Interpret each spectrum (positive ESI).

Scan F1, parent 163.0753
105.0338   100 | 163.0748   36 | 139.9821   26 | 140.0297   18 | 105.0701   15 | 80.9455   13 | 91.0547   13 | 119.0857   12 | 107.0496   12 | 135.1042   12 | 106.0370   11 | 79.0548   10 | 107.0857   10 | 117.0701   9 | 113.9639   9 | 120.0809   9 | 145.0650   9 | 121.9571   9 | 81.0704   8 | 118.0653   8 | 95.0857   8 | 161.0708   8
Likely formula C10H10O2 ([M+H]+, ion C10H11O2+). Confidence 0.94. Observed at 171 s.
Ranked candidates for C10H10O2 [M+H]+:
- Allyl benzoate, C=CCOC(=O)c1ccccc1 (33%)
- Benzoylacetone, CC(=O)CC(=O)c1ccccc1 (20%)
- cyclopropyl benzoate, O=C(OC1CC1)c1ccccc1 (13%)
- not listed (34%)

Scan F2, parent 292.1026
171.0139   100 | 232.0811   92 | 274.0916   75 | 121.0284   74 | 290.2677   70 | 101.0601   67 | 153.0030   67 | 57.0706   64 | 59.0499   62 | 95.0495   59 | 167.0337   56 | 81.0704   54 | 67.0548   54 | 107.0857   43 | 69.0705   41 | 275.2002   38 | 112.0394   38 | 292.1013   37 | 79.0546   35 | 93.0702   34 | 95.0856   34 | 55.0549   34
The ion is C11H18NO8+. Confidence 0.99. Observed at 172 s.

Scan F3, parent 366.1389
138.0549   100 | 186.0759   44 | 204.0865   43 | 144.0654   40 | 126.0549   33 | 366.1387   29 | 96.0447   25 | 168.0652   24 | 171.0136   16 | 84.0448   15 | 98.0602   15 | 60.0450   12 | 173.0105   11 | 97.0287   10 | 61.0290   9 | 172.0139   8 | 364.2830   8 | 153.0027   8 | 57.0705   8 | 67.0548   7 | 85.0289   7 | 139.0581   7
The ion is C14H24NO10+. Confidence 1.00. Observed at 175 s.

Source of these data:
MS platform: Q Exactive
This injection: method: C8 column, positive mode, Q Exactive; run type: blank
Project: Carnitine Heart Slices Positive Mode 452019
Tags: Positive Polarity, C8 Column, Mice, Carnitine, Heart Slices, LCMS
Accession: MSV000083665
